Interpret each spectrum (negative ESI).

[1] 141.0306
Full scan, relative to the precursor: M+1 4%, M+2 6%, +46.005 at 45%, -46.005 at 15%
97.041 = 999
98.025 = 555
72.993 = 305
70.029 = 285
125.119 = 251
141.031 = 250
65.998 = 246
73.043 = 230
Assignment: Composition C5H5N2O3-; not identified further. Eluted at 6.2 min. CE 40.
Peak assignments: m/z 65.998 C3NO- (C2H5NO2 lost) | m/z 70.029 C3H4NO- (C2HNO2 lost) | m/z 72.993 C2HO3- (C3H4N2 lost) | m/z 97.041 C4H5N2O- (CO2 lost) | m/z 98.025 C4H4NO2- (HNCO lost) | m/z 141.031 C5H5N2O3- precursor

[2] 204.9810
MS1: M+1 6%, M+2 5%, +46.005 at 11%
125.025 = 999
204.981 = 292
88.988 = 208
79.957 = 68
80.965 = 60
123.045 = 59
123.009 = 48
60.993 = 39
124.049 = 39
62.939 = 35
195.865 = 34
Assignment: Ion formula probably C6H5O6S-. Eluted at 6.3 min. CE 40.
Peak assignments: m/z 80.965 HO3S- (C6H4O3 lost) | m/z 88.988 C2HO4- (C4H4O2S lost) | m/z 125.025 C6H5O3- (SO3 lost) | m/z 204.981 C6H5O6S- precursor
Ranked candidates for C6H6O6S [M-H]-: 3-Hydroxy-2-methyl-4-pyrone sulfate, Cc1occc(=O)c1OS(=O)(=O)O (0.30) | something else (0.70)

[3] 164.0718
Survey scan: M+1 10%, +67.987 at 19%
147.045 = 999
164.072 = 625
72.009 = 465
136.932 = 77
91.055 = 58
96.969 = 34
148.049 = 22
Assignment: [M-H]-, C9H11NO2, NC(Cc1ccccc1)C(=O)O, Phenylalanine [level 2]. Class: Organic acids and derivatives > Carboxylic acids and derivatives. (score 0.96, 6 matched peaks). Eluted at 6.3 min. CE 40.
Peak assignments: m/z 72.009 C2H2NO2- (C7H8 lost) | m/z 91.055 C7H7- from *Cc1ccccc1 | m/z 147.045 C9H7O2- (NH3 lost) | m/z 164.072 C9H10NO2- precursor

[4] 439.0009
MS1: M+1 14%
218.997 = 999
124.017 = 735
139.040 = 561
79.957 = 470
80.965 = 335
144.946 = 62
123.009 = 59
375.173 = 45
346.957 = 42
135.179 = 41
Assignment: Composition C14H15O12S2-; not identified further. Class: Organic sulfuric acids and derivatives. This ion alone may not settle the call. Eluted at 6.3 min. CE 40.
Peak assignments: m/z 80.965 HO3S- | m/z 124.017 C6H4O3-• | m/z 139.040 C7H7O3- | m/z 218.997 C7H7O6S-

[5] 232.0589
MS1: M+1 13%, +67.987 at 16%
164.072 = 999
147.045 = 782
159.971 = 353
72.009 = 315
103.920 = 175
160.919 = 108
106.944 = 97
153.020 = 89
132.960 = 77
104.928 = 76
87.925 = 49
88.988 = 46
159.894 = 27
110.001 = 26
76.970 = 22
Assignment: C9H11NO2, seen as [M-H+HCOONa]-; assigned to Phenylalanine, NC(Cc1ccccc1)C(=O)O. Class: Carboxylic acids and derivatives. This ion alone may not settle the call. Eluted at 6.3 min. CE 40.
Peak assignments: m/z 72.009 C2H2NO2- (C8H9NaO2 lost) | m/z 88.988 C2HO4- (C8H10NNa lost) | m/z 147.045 C9H7O2- from *C(Cc1ccccc1)C(=O)O | m/z 153.020 C7H5O4- (C3H6NNa lost) | m/z 164.072 C9H10NO2- (CHNaO2 lost)

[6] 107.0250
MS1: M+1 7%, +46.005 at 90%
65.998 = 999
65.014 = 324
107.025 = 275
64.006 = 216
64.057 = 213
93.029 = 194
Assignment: Likely formula C5H4N2O ([M-H]-, ion C5H3N2O-). Eluted at 6.3 min. CE 40.
Peak assignments: m/z 64.006 C3N2-• | m/z 65.014 C3HN2- (C2H2O lost) | m/z 65.998 C3NO- (C2H3N lost) | m/z 107.025 C5H3N2O- precursor
Ranked candidates for C5H4N2O [M-H]-: 2-(1-hydroxyethylidene)propanedinitrile, CC(O)=C(C#N)C#N (0.10) | 5-Methylisoxazole-3-carbonitrile, Cc1cc(C#N)no1 (0.04) | 5-methyl-1,2-oxazole-4-carbonitrile, Cc1oncc1C#N (0.04) | 3-oxopentanedinitrile, N#CCC(=O)CC#N (0.03) | something else (0.79)

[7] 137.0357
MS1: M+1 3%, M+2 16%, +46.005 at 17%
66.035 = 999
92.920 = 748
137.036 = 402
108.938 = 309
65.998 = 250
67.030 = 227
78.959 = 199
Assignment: Likely formula C6H6N2O2 ([M-H]-, ion C6H5N2O2-). Eluted at 6.3 min. CE 40.
Peak assignments: m/z 65.998 C3NO- (C3H5NO lost) | m/z 66.035 C4H4N- (C2HNO2 lost) | m/z 67.030 C3H3N2- (C3H2O2 lost) | m/z 137.036 C6H5N2O2- precursor

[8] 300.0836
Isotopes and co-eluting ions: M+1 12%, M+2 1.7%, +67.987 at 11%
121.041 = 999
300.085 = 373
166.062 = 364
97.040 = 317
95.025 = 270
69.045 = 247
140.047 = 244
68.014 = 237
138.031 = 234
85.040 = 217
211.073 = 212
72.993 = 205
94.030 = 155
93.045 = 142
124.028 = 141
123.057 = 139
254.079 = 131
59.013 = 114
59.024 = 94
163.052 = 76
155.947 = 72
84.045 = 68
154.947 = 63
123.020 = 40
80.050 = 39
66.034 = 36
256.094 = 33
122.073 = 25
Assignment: Composition C11H14N3O7-; not identified further. Eluted at 6.4 min. CE 40.
Peak assignments: m/z 59.013 C2H3O2- | m/z 68.014 C3H2NO- | m/z 69.045 C3H5N2- | m/z 72.993 C2HO3- | m/z 84.045 C4H6NO- | m/z 85.040 C3H5N2O- | m/z 93.045 C5H5N2- | m/z 94.030 C5H4NO- | m/z 95.025 C4H3N2O- | m/z 97.040 C4H5N2O- | m/z 121.041 C6H5N2O- (C5H9NO6 lost) | m/z 123.057 C6H7N2O- (C5H7NO6 lost) | m/z 124.028 C5H4N2O2-• | m/z 138.031 C5H4N3O2- (C6H10O5 lost) | m/z 140.047 C5H6N3O2- (C6H8O5 lost) | m/z 163.052 C8H7N2O2- (C3H7NO5 lost) | m/z 166.062 C7H8N3O2- (C4H6O5 lost) | m/z 211.073 C9H11N2O4- (C2H3NO3 lost) | m/z 254.079 C10H12N3O5- (CH2O2 lost) | m/z 300.085 C11H14N3O7- precursor

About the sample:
Organism or sample type: Canis lupus familiaris
MS platform: Thermo Q Exactive Orbitrap
Material: serum
Run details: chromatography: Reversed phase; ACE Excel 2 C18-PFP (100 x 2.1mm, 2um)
Study: Canine Diabetes - Preliminary Evaluation of Testing Methods
Repository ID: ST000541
